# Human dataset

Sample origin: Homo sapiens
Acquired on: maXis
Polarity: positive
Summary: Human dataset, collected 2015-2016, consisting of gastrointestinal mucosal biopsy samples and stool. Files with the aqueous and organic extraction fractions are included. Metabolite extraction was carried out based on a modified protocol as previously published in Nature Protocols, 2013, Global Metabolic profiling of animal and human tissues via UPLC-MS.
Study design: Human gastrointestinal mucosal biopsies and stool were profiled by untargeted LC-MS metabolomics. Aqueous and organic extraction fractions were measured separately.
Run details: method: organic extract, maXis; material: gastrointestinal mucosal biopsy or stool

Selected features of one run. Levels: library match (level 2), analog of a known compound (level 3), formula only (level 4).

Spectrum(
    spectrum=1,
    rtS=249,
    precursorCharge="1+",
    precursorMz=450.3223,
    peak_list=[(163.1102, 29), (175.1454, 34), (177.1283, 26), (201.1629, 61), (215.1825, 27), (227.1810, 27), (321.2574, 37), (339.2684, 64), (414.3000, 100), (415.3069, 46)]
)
Main product ions: 414.3000 C26H40NO3+, 339.2684 C24H35O+, 321.2574 C24H33+, 227.1810 C17H23+, 201.1629 C15H21+, 163.1102 C11H15O+. [M+H]+ of C26H43NO5: Glycoursodeoxycholic acid, CC(CCC(=O)NCC(=O)O)C1CCC2C3C(O)CC4CC(O)CCC4(C)C3CCC12C, or an isomer much like it.
Possible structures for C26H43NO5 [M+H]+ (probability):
Glycoursodeoxycholic acid, CC(CCC(=O)NCC(=O)O)C1CCC2C3C(O)CC4CC(O)CCC4(C)C3CCC12C (0.30)
glycodeoxycholic acid, CC(CCC(=O)NCC(=O)O)C1CCC2C3CCC4CC(O)CCC4(C)C3CC(O)C12C (0.06)
Glycohyodeoxycholic acid, CC(CCC(=O)NCC(=O)O)C1CCC2C3CC(O)C4CC(O)CCC4(C)C3CCC12C (0.05)
something else (0.59)

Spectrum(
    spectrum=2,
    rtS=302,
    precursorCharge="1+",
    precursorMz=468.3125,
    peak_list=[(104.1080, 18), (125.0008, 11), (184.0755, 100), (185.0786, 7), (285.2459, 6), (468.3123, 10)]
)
Main product ions: 184.0755 C12H10NO+, 104.1080 C5H14NO+. Composition C22H47NO7P+; not identified further. Likely class: Glycerophospholipids.

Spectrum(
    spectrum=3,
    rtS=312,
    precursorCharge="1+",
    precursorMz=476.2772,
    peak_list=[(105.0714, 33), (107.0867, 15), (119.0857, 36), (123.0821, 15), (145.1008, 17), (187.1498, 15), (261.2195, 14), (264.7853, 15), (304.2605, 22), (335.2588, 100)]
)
Main product ions: 335.2588 C21H35O3+, 119.0857 C9H11+, 105.0714 C8H9+. Fragments are those of a lysophosphatidylethanolamine. Mass fits LPE 18:3, C23H42NO7P, as [M+H]+.

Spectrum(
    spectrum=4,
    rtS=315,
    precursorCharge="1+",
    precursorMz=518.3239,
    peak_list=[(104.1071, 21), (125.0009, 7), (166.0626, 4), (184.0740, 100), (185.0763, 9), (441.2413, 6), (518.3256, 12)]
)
Fragments: 441.2413 C23H38O6P+, 166.0626 C5H13NO3P+, 125.0009 C2H6O4P+, 104.1071 C5H14NO+. Fragments are those of a lysophosphatidylcholine. Mass fits LPC 18:3, C26H48NO7P, as [M+H]+.

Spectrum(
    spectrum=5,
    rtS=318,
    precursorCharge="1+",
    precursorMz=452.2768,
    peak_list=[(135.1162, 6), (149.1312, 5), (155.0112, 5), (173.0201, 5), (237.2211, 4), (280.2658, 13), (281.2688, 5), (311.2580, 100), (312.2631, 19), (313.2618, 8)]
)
lysophosphatidylethanolamine; LPE 16:1; C21H42NO7P; [M+H]+.

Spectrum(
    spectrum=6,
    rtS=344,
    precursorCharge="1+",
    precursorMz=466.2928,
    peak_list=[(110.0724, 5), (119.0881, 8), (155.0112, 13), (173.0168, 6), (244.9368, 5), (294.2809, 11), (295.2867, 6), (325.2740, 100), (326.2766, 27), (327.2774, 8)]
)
Fragment formulas: 325.2740 C20H37O3+, 294.2809 C19H36NO+. Fragments are those of a lysophosphatidylethanolamine. Mass fits LPE 17:1, C22H44NO7P, as [M+H]+.

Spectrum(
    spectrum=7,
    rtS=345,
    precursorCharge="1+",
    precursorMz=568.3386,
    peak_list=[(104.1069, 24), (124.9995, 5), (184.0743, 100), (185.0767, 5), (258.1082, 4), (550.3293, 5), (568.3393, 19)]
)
Fragment formulas: 550.3293 C30H49NO6P+, 258.1082 C8H21NO6P+, 124.9995 C2H6O4P+, 104.1069 C5H14NO+. Lipid: LPC 22:6 (C30H50NO7P, [M+H]+).

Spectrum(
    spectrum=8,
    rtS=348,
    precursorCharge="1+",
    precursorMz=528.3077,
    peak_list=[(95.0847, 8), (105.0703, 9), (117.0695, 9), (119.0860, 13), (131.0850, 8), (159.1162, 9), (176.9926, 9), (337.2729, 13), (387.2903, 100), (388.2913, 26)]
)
Main product ions: 387.2903 C25H39O3+, 337.2729 C21H37O3+, 119.0860 C9H11+. Level 3: LPE 22:5 | C27H46NO7P | [M+H]+.

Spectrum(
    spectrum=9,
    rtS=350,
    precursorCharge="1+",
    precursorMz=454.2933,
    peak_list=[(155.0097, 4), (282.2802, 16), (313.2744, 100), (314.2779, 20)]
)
[M+H]+ of LPE 16:0, C21H44NO7P (rule-based lipid annotation).

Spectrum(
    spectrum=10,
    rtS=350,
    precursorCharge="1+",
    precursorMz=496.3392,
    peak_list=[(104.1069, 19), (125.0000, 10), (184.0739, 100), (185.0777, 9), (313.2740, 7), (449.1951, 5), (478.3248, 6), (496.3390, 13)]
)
Assigned ions: 313.2740 C19H37O3+, 125.0000 C2H6O4P+, 104.1069 C5H14NO+. Lipid: LPC 16:0 (C24H50NO7P, [M+H]+).

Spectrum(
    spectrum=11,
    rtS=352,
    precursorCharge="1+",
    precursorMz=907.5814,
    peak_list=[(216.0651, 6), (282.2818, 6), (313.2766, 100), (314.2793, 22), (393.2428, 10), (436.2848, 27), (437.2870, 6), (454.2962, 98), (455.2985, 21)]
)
Composition C42H89N2O14P2+; not identified further.

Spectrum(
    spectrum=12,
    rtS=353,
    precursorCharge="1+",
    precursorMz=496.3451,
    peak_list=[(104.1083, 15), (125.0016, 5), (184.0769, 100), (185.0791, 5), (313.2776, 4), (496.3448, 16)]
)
Peaks explained: 184.0769 C12H10NO+, 104.1083 C5H14NO+. Composition C24H51NO7P+; not identified further.

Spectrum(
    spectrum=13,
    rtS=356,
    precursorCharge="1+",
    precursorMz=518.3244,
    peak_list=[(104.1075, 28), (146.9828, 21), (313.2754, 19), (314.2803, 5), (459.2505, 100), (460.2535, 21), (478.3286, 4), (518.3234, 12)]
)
Assigned ions: 459.2505 C21H41NaO7P+, 313.2754 C19H37O3+, 104.1075 C5H14NO+. Lipid LPC 16:0 (C24H50NO7P, [M+Na]+); chains and positions are not fixed.

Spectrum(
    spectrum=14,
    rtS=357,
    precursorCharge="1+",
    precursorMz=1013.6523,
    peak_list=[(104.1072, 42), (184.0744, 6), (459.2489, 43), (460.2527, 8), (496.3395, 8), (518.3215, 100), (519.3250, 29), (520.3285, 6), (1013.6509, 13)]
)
Composition C48H100N2NaO14P2+; not identified further.

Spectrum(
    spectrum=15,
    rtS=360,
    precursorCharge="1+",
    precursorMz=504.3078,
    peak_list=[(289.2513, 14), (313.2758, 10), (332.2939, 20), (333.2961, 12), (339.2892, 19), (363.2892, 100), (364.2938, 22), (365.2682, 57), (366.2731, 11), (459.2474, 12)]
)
Main product ions: 459.2474 C23H40O7P+, 365.2682 C22H37O4+, 363.2892 C23H39O3+, 339.2892 C21H39O3+, 332.2939 C22H38NO+, 289.2513 C20H33O+. LPE 20:3, C25H46NO7P, [M+H]+; lysophosphatidylethanolamine by its class-specific fragments.

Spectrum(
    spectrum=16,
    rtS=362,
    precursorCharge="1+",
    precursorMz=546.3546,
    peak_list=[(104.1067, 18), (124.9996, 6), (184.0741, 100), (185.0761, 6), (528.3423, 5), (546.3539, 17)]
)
Main product ions: 124.9996 C2H6O4P+, 104.1067 C5H14NO+. Lipid: LPC 20:3 (C28H52NO7P, [M+H]+).

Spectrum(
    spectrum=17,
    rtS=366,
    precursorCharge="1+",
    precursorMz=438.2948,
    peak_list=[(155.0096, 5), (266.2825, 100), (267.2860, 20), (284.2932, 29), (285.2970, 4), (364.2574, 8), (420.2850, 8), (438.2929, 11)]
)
Peaks explained: 284.2932 C18H38NO+, 266.2825 C18H36N+. C21H44NO6P, [M+H]+: LPE O-16:1 or an isomer (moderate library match).

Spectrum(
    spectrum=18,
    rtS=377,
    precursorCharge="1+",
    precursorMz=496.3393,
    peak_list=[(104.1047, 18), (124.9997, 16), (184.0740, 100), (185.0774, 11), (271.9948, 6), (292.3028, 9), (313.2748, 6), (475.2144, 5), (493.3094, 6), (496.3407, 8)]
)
Fragments: 313.2748 C19H37O3+, 292.3028 C20H38N+, 124.9997 C2H6O4P+. Composition C24H51NO7P+; not identified further. Likely class: Glycerophospholipids.

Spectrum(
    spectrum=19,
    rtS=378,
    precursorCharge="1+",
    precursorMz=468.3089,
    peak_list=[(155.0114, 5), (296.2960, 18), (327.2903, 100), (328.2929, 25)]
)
Main product ions: 327.2903 C20H39O3+, 296.2960 C19H38NO+. [M+H]+ of LPE 17:0, C22H46NO7P (rule-based lipid annotation).

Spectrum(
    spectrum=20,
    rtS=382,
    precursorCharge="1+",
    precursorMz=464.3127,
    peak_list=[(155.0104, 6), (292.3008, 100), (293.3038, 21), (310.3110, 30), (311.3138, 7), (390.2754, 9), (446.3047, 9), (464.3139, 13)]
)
Main product ions: 446.3047 C23H45NO5P+, 390.2754 C20H41NO4P+, 310.3110 C20H40NO+, 292.3008 C20H38N+, 155.0104 C3H8O5P+. C23H46NO6P, seen as [M+H]+: LPE O-18:2. Double-bond position and branching are not determined.

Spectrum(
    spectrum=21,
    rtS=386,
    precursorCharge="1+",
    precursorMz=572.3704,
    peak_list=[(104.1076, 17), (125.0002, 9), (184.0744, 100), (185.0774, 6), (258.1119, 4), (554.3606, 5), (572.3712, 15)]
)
[M+H]+ of LPC 22:4, C30H54NO7P (rule-based lipid annotation).

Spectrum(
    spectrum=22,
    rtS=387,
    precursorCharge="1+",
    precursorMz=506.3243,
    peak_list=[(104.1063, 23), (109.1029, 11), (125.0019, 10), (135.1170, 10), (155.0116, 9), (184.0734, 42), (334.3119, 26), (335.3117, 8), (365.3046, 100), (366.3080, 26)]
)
Main product ions: 365.3046 C23H41O3+, 334.3119 C22H40NO+, 184.0734 C5H15NO4P+. Composition C25H49NO7P+; not identified further.

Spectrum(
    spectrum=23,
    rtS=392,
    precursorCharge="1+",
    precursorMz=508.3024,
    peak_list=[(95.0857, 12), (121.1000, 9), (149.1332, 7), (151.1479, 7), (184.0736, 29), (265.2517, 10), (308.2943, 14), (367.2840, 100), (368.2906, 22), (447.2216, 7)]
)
Assigned ions: 368.2906 C18H43NO4P+, 367.2840 C22H39O4+, 308.2943 C20H38NO+, 265.2517 C18H33O+, 184.0736 C5H15NO4P+, 95.0857 C7H11+. Composition C24H47NO8P+; not identified further.

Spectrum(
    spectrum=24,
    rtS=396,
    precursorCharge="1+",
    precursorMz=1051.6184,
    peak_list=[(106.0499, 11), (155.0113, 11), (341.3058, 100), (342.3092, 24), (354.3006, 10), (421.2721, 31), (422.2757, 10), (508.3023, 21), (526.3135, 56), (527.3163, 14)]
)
Peaks explained: 354.3006 C21H40NO3+, 106.0499 C3H8NO3+. Composition C48H97N2O18P2+; not identified further.

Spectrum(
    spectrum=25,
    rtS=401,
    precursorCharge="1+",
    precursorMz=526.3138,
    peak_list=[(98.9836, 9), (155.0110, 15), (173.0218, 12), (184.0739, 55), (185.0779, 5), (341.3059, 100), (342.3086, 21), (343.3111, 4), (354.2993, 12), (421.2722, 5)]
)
Fragments: 421.2722 C21H42O6P+, 354.2993 C21H40NO3+, 341.3059 C21H41O3+, 155.0110 C3H8O5P+, 98.9836 H4O4P+. Lipid LPS 18:0 (C24H48NO9P, [M+H]+); chains and positions are not fixed.

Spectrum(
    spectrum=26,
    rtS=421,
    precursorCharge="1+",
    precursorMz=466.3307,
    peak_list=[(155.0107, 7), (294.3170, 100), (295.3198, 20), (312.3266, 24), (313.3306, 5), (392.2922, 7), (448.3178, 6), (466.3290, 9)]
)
Peaks explained: 392.2922 C20H43NO4P+, 312.3266 C20H42NO+, 294.3170 C20H40N+. Composition C23H49NO6P+; not identified further.

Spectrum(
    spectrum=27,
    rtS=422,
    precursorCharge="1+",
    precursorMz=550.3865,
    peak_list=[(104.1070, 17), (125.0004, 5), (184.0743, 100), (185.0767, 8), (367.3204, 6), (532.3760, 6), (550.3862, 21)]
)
Peaks explained: 532.3760 C28H55NO6P+, 367.3204 C23H43O3+, 125.0004 C2H6O4P+, 104.1070 C5H14NO+. Fragments are those of a lysophosphatidylcholine. Mass fits LPC 20:1, C28H56NO7P, as [M+H]+.

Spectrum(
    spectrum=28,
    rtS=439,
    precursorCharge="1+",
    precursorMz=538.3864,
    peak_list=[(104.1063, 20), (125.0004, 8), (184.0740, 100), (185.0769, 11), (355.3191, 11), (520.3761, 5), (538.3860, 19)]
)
Peaks explained: 520.3761 C27H55NO6P+, 355.3191 C22H43O3+, 125.0004 C2H6O4P+, 104.1063 C5H14NO+. Fragments are those of a lysophosphatidylcholine. Mass fits LPC 19:0, C27H56NO7P, as [M+H]+. Branching and the place of the chain on the backbone are not determined.

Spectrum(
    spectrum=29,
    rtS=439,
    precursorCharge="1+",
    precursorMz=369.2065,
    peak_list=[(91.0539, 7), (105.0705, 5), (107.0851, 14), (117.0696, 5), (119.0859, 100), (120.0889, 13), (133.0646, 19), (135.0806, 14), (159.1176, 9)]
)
Main product ions: 159.1176 C12H15+, 135.0806 C9H11O+, 133.0646 C9H9O+, 119.0859 C9H11+, 107.0851 C8H11+, 91.0539 C7H7+. Composition C23H29O4+; not identified further.
Possible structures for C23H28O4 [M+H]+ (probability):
Cc1ccc(C2OCC3(CO2)COC(c2ccc(C)cc2C)OC3)c(C)c1 (0.06)
Cc1cc(C)cc(C2OCC3(CO2)COC(c2cc(C)cc(C)c2)OC3)c1 (0.05)
Cc1ccc(C2OCC3(CO2)COC(c2ccc(C)c(C)c2)OC3)cc1C (in silico) (0.05)
Cc1ccc(C)c(C2OCC3(CO2)COC(c2cc(C)ccc2C)OC3)c1 (0.04)
Cc1cccc(C)c1C1OCC2(CO1)COC(c1c(C)cccc1C)OC2 (0.03)
something else (0.77)

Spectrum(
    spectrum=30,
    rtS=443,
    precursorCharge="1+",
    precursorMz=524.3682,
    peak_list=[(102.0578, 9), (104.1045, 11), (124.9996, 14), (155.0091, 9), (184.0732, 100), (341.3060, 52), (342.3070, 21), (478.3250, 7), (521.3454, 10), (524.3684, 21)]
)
Fragment formulas: 341.3060 C21H41O3+, 184.0732 C5H15NO4P+, 124.9996 C2H6O4P+. Composition C26H55NO7P+; not identified further. Likely class: Glycerophospholipids.

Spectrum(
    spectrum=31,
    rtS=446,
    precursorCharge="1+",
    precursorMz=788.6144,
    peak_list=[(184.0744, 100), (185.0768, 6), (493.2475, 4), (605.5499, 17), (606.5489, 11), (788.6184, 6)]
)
Fragment formulas: 606.5489 C38H72NO4+, 605.5499 C39H73O4+. phosphatidylcholine; PC 36:1; C44H86NO8P; [M+H]+.

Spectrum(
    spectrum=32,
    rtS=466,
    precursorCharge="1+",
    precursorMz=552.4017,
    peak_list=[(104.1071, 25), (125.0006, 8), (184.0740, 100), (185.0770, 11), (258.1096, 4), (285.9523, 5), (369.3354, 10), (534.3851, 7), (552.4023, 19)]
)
Fragment formulas: 369.3354 C23H45O3+, 104.1071 C5H14NO+. lysophosphatidylcholine; LPC 20:0; C28H58NO7P; [M+H]+.

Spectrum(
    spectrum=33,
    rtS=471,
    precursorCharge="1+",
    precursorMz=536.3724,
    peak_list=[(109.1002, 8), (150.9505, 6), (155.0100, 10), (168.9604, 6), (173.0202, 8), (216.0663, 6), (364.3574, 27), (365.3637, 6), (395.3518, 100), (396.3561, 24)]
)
Assigned ions: 395.3518 C25H47O3+, 364.3574 C24H46NO+, 155.0100 C3H8O5P+. Lipid: LPE 22:1 (C27H54NO7P, [M+H]+). The chain is known only by its carbons and double bonds.

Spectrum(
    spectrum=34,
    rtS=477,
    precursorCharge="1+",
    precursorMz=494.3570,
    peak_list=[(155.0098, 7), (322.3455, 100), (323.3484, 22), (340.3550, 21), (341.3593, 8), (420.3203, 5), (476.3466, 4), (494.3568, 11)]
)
Fragment formulas: 340.3550 C22H46NO+, 322.3455 C22H44N+. Lipid LPE O-20:1 (C25H52NO6P, [M+H]+), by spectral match.

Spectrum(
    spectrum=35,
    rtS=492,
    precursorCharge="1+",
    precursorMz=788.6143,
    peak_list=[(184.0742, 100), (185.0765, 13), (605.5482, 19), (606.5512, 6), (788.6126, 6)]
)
PC 36:1, C44H86NO8P, [M+H]+; phosphatidylcholine by its class-specific fragments.

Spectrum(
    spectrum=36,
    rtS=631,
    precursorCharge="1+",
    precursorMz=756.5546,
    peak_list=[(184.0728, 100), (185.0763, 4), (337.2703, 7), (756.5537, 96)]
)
Assigned ions: 337.2703 C21H37O3+, 184.0728 C5H15NO4P+. phosphatidylcholine; PC 34:3; C42H78NO8P; [M+H]+.

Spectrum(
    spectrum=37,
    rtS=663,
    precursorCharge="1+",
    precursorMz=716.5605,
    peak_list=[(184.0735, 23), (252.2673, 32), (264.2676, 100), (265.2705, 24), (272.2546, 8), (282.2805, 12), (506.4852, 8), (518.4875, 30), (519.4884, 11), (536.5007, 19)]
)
Peaks explained: 536.5007 C34H66NO3+, 282.2805 C18H36NO+, 264.2676 C18H34N+, 252.2673 C17H34N+. Ion C40H78NO9+, likely [M+H]+ of C40H77NO9; structure open. Likely class: Sphingolipids.

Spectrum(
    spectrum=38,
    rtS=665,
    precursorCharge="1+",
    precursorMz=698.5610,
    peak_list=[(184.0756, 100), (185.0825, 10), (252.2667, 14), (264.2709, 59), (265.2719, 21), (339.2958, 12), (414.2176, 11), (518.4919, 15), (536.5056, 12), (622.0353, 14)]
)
[M+H]+ of HexCer 18:1;O2/16:1, C40H75NO8 (rule-based lipid annotation).
